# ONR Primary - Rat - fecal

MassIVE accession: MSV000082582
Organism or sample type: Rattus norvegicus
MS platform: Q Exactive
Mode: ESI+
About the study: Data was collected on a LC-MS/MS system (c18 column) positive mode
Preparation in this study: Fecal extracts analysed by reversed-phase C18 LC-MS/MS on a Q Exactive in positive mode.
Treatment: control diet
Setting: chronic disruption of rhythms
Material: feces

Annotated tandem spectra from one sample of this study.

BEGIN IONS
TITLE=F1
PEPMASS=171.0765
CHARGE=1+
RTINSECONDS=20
56.965 67
70.066 68 C4H8N+ loss of C3H3NO3
72.045 79 C3H6NO+ loss of C4H5NO2
72.081 189 C4H10N+ loss of C3HNO3
83.086 23 C6H11+ loss of CN2O3
84.045 70 C4H6NO+ loss of C3H5NO2
84.081 62 C5H10N+ loss of C2HNO3
89.071 79 C3H9N2O+ loss of C4H2O2
96.068 182
98.060 26 C5H8NO+ loss of C2H3NO2
100.076 541 C5H10NO+ loss of C2HNO2
109.076 25 C6H9N2+ loss of CH2O3
110.071 38
110.976 41
112.076 163 C6H10NO+ loss of CHNO2
115.964 31
125.071 299 C6H9N2O+ loss of CH2O2
126.055 59 C6H8NO2+ loss of CH3NO
126.091 44
128.071 25 C6H10NO2+ loss of HNCO
128.986 77
130.017 24
130.050 56 C5H8NO3+ loss of C2H3N
131.002 26
131.019 78
143.118 35
146.997 127
148.976 31
149.012 71
149.029 31
149.108 26
153.066 44 C7H9N2O2+ loss of H2O
154.035 168
154.086 23
154.098 45
171.077 999 C7H11N2O3+ precursor
END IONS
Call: Ion C7H11N2O3+, likely [M+H]+ of C7H10N2O3; structure open.
Structure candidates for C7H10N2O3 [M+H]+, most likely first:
1-methyl-5-imidazolelactic acid, Cn1cncc1CC(O)C(=O)O (0.41)
none of these (0.59)

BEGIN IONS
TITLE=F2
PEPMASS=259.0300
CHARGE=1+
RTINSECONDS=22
70.066 34 C4H8N+ loss of C6H4ClNO2S
72.081 27 C4H10N+ loss of C6H2ClNO2S
84.044 22 C4H6NO+ loss of C6H6ClNOS
84.081 227 C5H10N+ loss of C5H2ClNO2S
86.097 61
100.021 14
104.107 109
113.008 35
114.092 24
129.102 72
130.050 18
130.086 36
131.019 258
132.020 13
133.035 77
142.033 30 C6H8NOS+ loss of C4H4ClNO
146.027 31 C5H8NO2S+ loss of C5H4ClN
147.076 22
147.113 45
149.030 67 C8H7NS+•
151.045 19
159.014 115 C9H5NS+•
177.025 496 C6H10ClN2S+ loss of C4H2O2
178.026 27
195.014 15
195.035 90
200.041 14
213.025 305 C9H10ClN2S+ loss of CH2O2
214.026 35
215.041 80 C9H12ClN2S+ loss of CO2
231.035 130 C9H12ClN2OS+ loss of CO
233.051 38
241.020 303 C10H10ClN2OS+ loss of H2O
242.022 28
243.172 26
259.030 999 C10H12ClN2O2S+ precursor
END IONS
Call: Formula only (level 4): ion C10H12ClN2O2S+; adduct uncertain.

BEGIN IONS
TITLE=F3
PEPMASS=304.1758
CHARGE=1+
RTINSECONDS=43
82.066 65 C5H8N+
86.097 69 C5H12N+
98.060 69 C5H8NO+
159.114 80 C7H15N2O2+ loss of C8H7N3
217.134 277 C13H17N2O+ loss of C2H5N3O
245.128 999 C14H17N2O2+ loss of CH5N3
291.208 66
304.177 935 C15H22N5O2+ precursor
END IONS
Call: Ion C15H22N5O2+, likely [M+H]+ of C15H21N5O2; structure open.
Structure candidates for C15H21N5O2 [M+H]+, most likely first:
N=C(N)NCCCC1NC(=O)C(Cc2ccccc2)NC1=O (0.35)
none of these (0.65)

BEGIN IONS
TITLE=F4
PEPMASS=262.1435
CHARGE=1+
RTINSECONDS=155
50.013 31
82.065 277 C5H8N+ loss of C10H12O3
86.097 38
91.912 53
93.070 44 C7H9+ loss of C8H11NO3
121.065 999 C8H9O+ loss of C7H11NO2
142.087 438 C7H12NO2+ loss of C8H8O
262.144 531 C15H20NO3+ precursor
END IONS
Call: Best ion formula, uncertain: C15H20NO3+.

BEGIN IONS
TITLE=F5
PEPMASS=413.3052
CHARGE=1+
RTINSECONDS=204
67.055 134 C5H7+
69.070 103
81.070 294 C6H9+
93.070 108 C7H9+
95.086 142 C7H11+
105.070 114 C8H9+
107.086 176 C8H11+
109.101 390 C8H13+
119.086 100 C9H11+
121.101 138 C9H13+
131.086 107 C10H11+
133.101 88 C10H13+
141.091 106
143.086 122 C11H11+
145.101 187 C11H13+
147.117 144 C11H15+
157.102 235 C12H13+
159.117 195 C12H15+
169.102 126 C13H13+
171.117 121 C13H15+
183.117 128 C14H15+
185.132 51 C14H17+
195.117 130
199.148 59 C15H19+
209.133 124 C16H17+
211.148 120 C16H19+
213.165 62 C16H21+
223.149 151 C17H19+ loss of C10H22O3
225.164 101 C17H21+ loss of C10H20O3
251.180 262 C19H23+ loss of C8H18O3
269.190 151
279.211 64
377.284 518 C27H37O+ loss of 2 H2O
395.295 999 C27H39O2+ loss of H2O
396.299 60
413.305 864 C27H41O3+ precursor
END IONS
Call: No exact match. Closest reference: 9-acetyl-17-hydroxy-10,14-dimethyl-20-oxahexacyclo[11.9.0.0<2,10>.0<4,9>.0<14, 19>.0<19,21>]docosane, CC(=O)C12CCCCC1CC1C3CC4OC45CC(O)CCC5(C)C3CCC12C ([M+H]+ 387.2894), shifted by +26.0157 (+C2H2). (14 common, 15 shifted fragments) So [M+H]+ of C27H40O3. The link is tentative.

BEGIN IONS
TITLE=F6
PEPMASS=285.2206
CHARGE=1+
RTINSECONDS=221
75.040 43
81.019 43
81.070 107 C6H9+
91.910 61
93.070 76 C7H9+ loss of C13H20O
95.086 230 C7H11+ loss of C13H18O
105.070 81 C8H9+ loss of C12H20O
119.086 68 C9H11+ loss of C11H18O
121.101 68 C9H13+ loss of C11H16O
127.913 52
131.085 110 C10H11+ loss of C10H18O
145.101 97 C11H13+ loss of C9H16O
147.117 98 C11H15+ loss of C9H14O
159.117 131 C12H15+ loss of C8H14O
161.097 60 C11H13O+ loss of C9H16
171.117 116 C13H15+ loss of C7H14O
173.133 130 C13H17+ loss of C7H12O
183.117 67 C14H15+ loss of C6H14O
185.133 89 C14H17+ loss of C6H12O
187.149 62 C14H19+ loss of C6H10O
197.133 81 C15H17+ loss of C5H12O
199.150 62
211.148 72 C16H19+ loss of C4H10O
225.164 76 C17H21+ loss of C3H8O
239.144 68
239.180 244 C18H23+ loss of C2H6O
241.196 219 C18H25+ loss of C2H4O
267.177 77
267.210 577 C20H27+ loss of H2O
285.221 999 C20H29O+ precursor
END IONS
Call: The ion is C20H29O+.

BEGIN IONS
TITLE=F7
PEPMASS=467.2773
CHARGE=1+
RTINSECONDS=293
71.997 26
229.928 35
244.985 34
273.183 30 C16H26NaO2+ loss of C11H14O3
279.817 31
331.228 125 C21H31O3+ loss of C6H9NaO2
464.388 38
467.276 999 C27H40NaO5+ precursor
END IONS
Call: The ion is C27H40NaO5+. Another ion of the same compound would help confirm this.

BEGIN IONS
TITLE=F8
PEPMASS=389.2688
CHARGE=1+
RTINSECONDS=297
81.070 160 C6H9+
91.054 45
93.070 93 C7H9+
95.086 173 C7H11+
99.044 82 C5H7O2+
105.070 165 C8H9+
107.086 138 C8H11+
109.102 42 C8H13+
119.086 116 C9H11+
121.101 232 C9H13+
133.101 156 C10H13+
135.117 124 C10H15+
145.101 43 C11H13+
147.117 575 C11H15+
149.097 49 C10H13O+
149.134 46 C11H17+
157.102 46
159.117 112 C12H15+
163.112 95 C11H15O+
165.128 295 C11H17O+
171.118 78
173.133 157 C13H17+
175.112 83 C12H15O+
177.128 92 C12H17O+
181.123 149 C11H17O2+
187.149 47 C14H19+
193.123 875 C12H17O2+ loss of C12H20O2
195.138 50 C12H19O2+ loss of C12H18O2
207.138 82 C13H19O2+ loss of C11H18O2
211.149 49
233.154 47
247.170 89 C16H23O2+ loss of C8H14O2
335.237 254 C24H31O+ loss of 3 H2O
353.248 518 C24H33O2+ loss of 2 H2O
371.259 300 C24H35O3+ loss of H2O
389.270 999 C24H37O4+ precursor
END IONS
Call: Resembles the [M+H-H2O]+ spectrum of ChenoDeoxyCholic acid (CC(CCC(=O)O)C1CCC2C3C(O)CC4CC(O)CCC4(C)C3CCC12C, m/z 375.2894); the precursor differs by +O -H2. (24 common, 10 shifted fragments) That gives C24H37O4+. Treat the relationship as a lead only.

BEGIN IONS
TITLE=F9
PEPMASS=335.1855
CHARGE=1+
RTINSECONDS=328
55.055 108 C4H7+
81.070 91 C6H9+
95.086 159 C7H11+
123.081 118 C8H11O+
147.117 104 C11H15+ loss of C8H12O5
165.092 999 C10H13O2+ loss of C9H14O3
177.091 126 C11H13O2+ loss of C8H14O3
198.135 98
243.138 375 C16H19O2+ loss of C3H8O3
261.149 511 C16H21O3+ loss of C3H6O2
317.176 144 C19H25O4+ loss of H2O
335.181 149
END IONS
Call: The ion is C19H27O5+.

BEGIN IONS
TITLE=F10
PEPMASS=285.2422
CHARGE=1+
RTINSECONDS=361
55.055 75 C4H7+
57.034 74 C3H5O+
57.070 645 C4H9+
67.055 175 C5H7+
71.086 461 C5H11+
80.948 90
81.070 157 C6H9+
83.086 167 C6H11+
85.102 314 C6H13+
89.060 91
95.086 487 C7H11+ loss of C10H22O3
109.102 94 C8H13+ loss of C9H20O3
224.939 72
232.921 76
285.243 999 C17H33O3+ precursor
END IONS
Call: The ion is C17H33O3+.

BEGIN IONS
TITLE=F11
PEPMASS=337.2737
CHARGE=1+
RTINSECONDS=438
55.055 95 C4H7+
56.004 56
57.034 80 C3H5O+
59.924 59
64.978 680
67.055 465 C5H7+
69.070 307 C5H9+
79.054 70 C6H7+
80.948 96
81.070 866 C6H9+
83.086 299 C6H11+
93.070 130 C7H9+
95.086 786 C7H11+
97.101 97 C7H13+
99.081 63 C6H11O+
109.101 377 C8H13+
121.101 132 C9H13+
123.117 113 C9H15+
124.074 67
135.117 86 C10H15+
185.147 65
337.274 999 C21H37O3+ precursor
END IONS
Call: The ion is C21H37O3+.
